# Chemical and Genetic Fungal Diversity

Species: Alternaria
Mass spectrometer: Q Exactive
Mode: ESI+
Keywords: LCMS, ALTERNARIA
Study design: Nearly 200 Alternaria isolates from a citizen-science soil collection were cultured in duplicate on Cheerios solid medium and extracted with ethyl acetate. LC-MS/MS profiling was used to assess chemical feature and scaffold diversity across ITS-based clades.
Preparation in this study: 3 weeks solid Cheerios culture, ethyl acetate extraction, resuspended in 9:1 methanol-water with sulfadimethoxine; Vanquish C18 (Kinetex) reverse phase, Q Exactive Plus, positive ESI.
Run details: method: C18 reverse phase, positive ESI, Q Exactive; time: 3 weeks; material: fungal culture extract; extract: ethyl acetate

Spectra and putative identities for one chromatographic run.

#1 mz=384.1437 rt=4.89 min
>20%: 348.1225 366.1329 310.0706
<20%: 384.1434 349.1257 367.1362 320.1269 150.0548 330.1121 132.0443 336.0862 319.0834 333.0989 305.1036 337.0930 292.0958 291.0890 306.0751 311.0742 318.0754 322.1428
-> Ion C21H22NO6+, likely [M+H]+ of C21H21NO6; structure open. Confidence 0.94.
Peak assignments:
  m/z 132.0443 C8H6NO+
  m/z 150.0548 C8H8NO2+
  m/z 310.0706 C17H12NO5+ loss of C4H10O
  m/z 320.1269 C20H18NO3+ loss of CH2O2 + H2O
  m/z 330.1121 C21H16NO3+ loss of 3 H2O
  m/z 336.0862 C19H14NO5+ loss of C2H8O
  m/z 348.1225 C21H18NO4+ loss of 2 H2O
  m/z 366.1329 C21H20NO5+ loss of H2O
  m/z 384.1434 C21H22NO6+ precursor

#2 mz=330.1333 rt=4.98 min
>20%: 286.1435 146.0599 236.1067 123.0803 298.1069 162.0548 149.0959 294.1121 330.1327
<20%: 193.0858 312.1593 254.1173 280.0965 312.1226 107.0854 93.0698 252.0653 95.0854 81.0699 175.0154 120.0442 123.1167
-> Ion C18H20NO5+, likely [M+H]+ of C18H19NO5; structure open. Confidence 0.82.
Peak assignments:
  m/z 81.0699 C6H9+
  m/z 93.0698 C7H9+
  m/z 95.0854 C7H11+
  m/z 107.0854 C8H11+
  m/z 120.0442 C7H6NO+
  m/z 123.0803 C8H11O+
  m/z 123.1167 C9H15+
  m/z 146.0599 C9H8NO+
  m/z 149.0959 C10H13O+
  m/z 162.0548 C9H8NO2+
  m/z 193.0858 C11H13O3+
  m/z 236.1067 C16H14NO+ loss of C2H6O4
  m/z 252.0653 C15H10NO3+ loss of C3H10O2
  m/z 254.1173 C16H16NO2+ loss of C2H4O3
  m/z 280.0965 C17H14NO3+ loss of CH6O2
  m/z 286.1435 C17H20NO3+ loss of CO2
  m/z 294.1121 C18H16NO3+ loss of 2 H2O
  m/z 298.1069 C17H16NO4+ loss of CH4O
  m/z 312.1226 C18H18NO4+ loss of H2O
  m/z 330.1327 C18H20NO5+ precursor

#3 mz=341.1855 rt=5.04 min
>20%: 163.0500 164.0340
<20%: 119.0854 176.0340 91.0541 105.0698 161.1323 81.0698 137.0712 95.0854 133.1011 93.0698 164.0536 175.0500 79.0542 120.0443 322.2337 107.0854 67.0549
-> Formula only (level 4): C20H24N2O3, [M+H]+.
Peak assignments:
  m/z 81.0698 C6H9+
  m/z 91.0541 C7H7+
  m/z 93.0698 C7H9+
  m/z 95.0854 C7H11+
  m/z 105.0698 C8H9+
  m/z 119.0854 C9H11+
  m/z 133.1011 C10H13+
  m/z 137.0712 C7H9N2O+
  m/z 161.1323 C12H17+
  m/z 163.0500 C8H7N2O2+
  m/z 164.0340 C8H6NO3+
  m/z 176.0340 C9H6NO3+

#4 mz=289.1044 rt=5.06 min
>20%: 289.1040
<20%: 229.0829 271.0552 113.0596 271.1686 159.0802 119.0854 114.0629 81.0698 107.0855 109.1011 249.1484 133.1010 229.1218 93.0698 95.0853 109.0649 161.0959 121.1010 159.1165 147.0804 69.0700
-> Ion C14H18NaO5+, likely [M+Na]+ of C14H18O5; structure open. Confidence 0.97.
Peak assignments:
  m/z 69.0700 C5H9+
  m/z 81.0698 C6H9+
  m/z 93.0698 C7H9+
  m/z 95.0853 C7H11+
  m/z 107.0855 C8H11+
  m/z 109.0649 C7H9O+
  m/z 109.1011 C8H13+
  m/z 113.0596 C6H9O2+
  m/z 119.0854 C9H11+
  m/z 133.1010 C10H13+
  m/z 147.0804 C10H11O+
  m/z 159.0802 C11H11O+
  m/z 159.1165 C12H15+
  m/z 161.0959 C11H13O+
  m/z 229.0829 C12H14NaO3+ loss of C2H4O2
  m/z 289.1040 C14H18NaO5+ precursor

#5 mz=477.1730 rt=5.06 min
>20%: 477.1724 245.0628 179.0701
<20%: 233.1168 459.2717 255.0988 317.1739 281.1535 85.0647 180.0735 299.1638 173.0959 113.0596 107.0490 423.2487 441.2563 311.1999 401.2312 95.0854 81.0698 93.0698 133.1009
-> Ion C22H30NaO10+, likely [M+Na]+ of C22H30O10; structure open. Confidence 0.97.
Peak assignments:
  m/z 81.0698 C6H9+
  m/z 85.0647 C5H9O+
  m/z 93.0698 C7H9+
  m/z 95.0854 C7H11+
  m/z 107.0490 C7H7O+
  m/z 113.0596 C6H9O2+
  m/z 133.1009 C10H13+
  m/z 173.0959 C12H13O+
  m/z 179.0701 C10H11O3+
  m/z 233.1168 C14H17O3+
  m/z 245.0628 C8H14NaO7+
  m/z 255.0988 C14H16NaO3+
  m/z 281.1535 C19H21O2+
  m/z 299.1638 C19H23O3+
  m/z 317.1739 C19H25O4+
  m/z 477.1724 C22H30NaO10+ precursor

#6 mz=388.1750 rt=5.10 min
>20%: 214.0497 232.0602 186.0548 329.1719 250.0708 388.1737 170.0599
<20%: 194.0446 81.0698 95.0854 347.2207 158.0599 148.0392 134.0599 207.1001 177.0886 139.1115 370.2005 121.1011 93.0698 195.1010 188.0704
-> The ion is C21H26NO6+. Confidence 0.98.
Peak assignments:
  m/z 81.0698 C6H9+
  m/z 93.0698 C7H9+
  m/z 95.0854 C7H11+
  m/z 134.0599 C8H8NO+
  m/z 139.1115 C9H15O+
  m/z 148.0392 C8H6NO2+
  m/z 158.0599 C10H8NO+
  m/z 170.0599 C11H8NO+
  m/z 186.0548 C11H8NO2+
  m/z 188.0704 C11H10NO2+
  m/z 194.0446 C9H8NO4+
  m/z 195.1010 C11H15O3+
  m/z 214.0497 C12H8NO3+
  m/z 232.0602 C12H10NO4+
  m/z 250.0708 C12H12NO5+
  m/z 388.1737 C21H26NO6+ precursor

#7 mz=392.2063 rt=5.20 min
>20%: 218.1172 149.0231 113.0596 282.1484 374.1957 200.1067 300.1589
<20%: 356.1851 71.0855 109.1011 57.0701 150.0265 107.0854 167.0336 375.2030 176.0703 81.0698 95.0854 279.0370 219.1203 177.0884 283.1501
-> Ion C21H30NO6+, likely [M+H]+ of C21H29NO6; structure open. Confidence 0.92.
Peak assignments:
  m/z 57.0701 C4H9+
  m/z 71.0855 C5H11+
  m/z 81.0698 C6H9+
  m/z 95.0854 C7H11+
  m/z 107.0854 C8H11+
  m/z 109.1011 C8H13+
  m/z 113.0596 C6H9O2+
  m/z 149.0231 C8H5O3+
  m/z 167.0336 C8H7O4+
  m/z 176.0703 C10H10NO2+
  m/z 200.1067 C13H14NO+
  m/z 218.1172 C13H16NO2+
  m/z 282.1484 C18H20NO2+
  m/z 300.1589 C18H22NO3+ loss of C3H8O3
  m/z 356.1851 C21H26NO4+ loss of 2 H2O
  m/z 374.1957 C21H28NO5+ loss of H2O

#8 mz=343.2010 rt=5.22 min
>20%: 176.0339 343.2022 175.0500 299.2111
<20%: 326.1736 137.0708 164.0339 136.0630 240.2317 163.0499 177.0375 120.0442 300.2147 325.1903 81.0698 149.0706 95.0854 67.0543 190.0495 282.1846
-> Ion C20H27N2O3+, likely [M+H]+ of C20H26N2O3; structure open. Confidence 0.82.
Peak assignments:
  m/z 120.0442 C7H6NO+
  m/z 137.0708 C7H9N2O+
  m/z 163.0499 C8H7N2O2+
  m/z 164.0339 C8H6NO3+
  m/z 175.0500 C9H7N2O2+
  m/z 176.0339 C9H6NO3+
  m/z 299.2111 C19H27N2O+ loss of CO2
  m/z 326.1736 C20H24NO3+ loss of NH3
  m/z 343.2022 C20H27N2O3+ precursor

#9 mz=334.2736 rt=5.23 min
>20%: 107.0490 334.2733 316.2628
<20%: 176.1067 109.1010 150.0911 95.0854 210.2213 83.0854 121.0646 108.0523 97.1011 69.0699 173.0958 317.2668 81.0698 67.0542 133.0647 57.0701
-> [M+H]+, C21H35NO2, CCC(C)CC(C)C=CCCC(O)C(Cc1ccc(O)cc1)NC, 4-[(E)-3-Hydroxy-8,10-dimethyl-2-(methylamino)dodec-6-enyl]phenol [level 2] Branching and double-bond position are not determined by this spectrum.
Peak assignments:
  m/z 57.0701 C4H9+
  m/z 67.0542 C5H7+
  m/z 69.0699 C5H9+
  m/z 81.0698 C6H9+
  m/z 83.0854 C6H11+
  m/z 95.0854 C7H11+
  m/z 97.1011 C7H13+
  m/z 107.0490 C7H7O+
  m/z 109.1010 C8H13+
  m/z 121.0646 C8H9O+
  m/z 133.0647 C9H9O+
  m/z 150.0911 C9H12NO+
  m/z 173.0958 C12H13O+
  m/z 176.1067 C11H14NO+
  m/z 210.2213 C14H28N+
  m/z 316.2628 C21H34NO+ loss of H2O
  m/z 334.2733 C21H36NO2+ precursor

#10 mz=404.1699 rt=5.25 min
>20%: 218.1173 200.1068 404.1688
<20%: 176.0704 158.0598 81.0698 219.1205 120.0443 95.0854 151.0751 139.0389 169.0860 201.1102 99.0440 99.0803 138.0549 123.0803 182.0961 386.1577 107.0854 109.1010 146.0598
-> The ion is C21H26NO7+. Confidence 0.99.
Peak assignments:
  m/z 81.0698 C6H9+
  m/z 95.0854 C7H11+
  m/z 99.0440 C5H7O2+
  m/z 99.0803 C6H11O+
  m/z 120.0443 C7H6NO+
  m/z 139.0389 C7H7O3+
  m/z 151.0751 C9H11O2+
  m/z 158.0598 C10H8NO+
  m/z 169.0860 C9H13O3+
  m/z 176.0704 C10H10NO2+
  m/z 200.1068 C13H14NO+
  m/z 218.1173 C13H16NO2+
  m/z 404.1688 C21H26NO7+ precursor

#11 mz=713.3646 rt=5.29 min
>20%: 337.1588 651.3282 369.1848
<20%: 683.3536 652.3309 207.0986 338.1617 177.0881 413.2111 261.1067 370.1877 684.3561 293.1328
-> Not annotated.

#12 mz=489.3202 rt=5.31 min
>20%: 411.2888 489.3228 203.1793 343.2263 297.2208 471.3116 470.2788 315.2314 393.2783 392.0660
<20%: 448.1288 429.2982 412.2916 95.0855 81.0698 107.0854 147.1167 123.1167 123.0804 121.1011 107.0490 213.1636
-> The ion is C29H45O6+. Confidence 1.00.
Peak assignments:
  m/z 81.0698 C6H9+
  m/z 95.0855 C7H11+
  m/z 107.0490 C7H7O+
  m/z 107.0854 C8H11+
  m/z 123.0804 C8H11O+
  m/z 123.1167 C9H15+
  m/z 147.1167 C11H15+
  m/z 203.1793 C15H23+
  m/z 213.1636 C16H21+
  m/z 297.2208 C21H29O+
  m/z 315.2314 C21H31O2+
  m/z 343.2263 C22H31O3+
  m/z 393.2783 C27H37O2+ loss of C2H8O4
  m/z 411.2888 C27H39O3+ loss of C2H6O3
  m/z 429.2982 C27H41O4+ loss of C2H4O2
  m/z 471.3116 C29H43O5+ loss of H2O
  m/z 489.3228 C29H45O6+ precursor
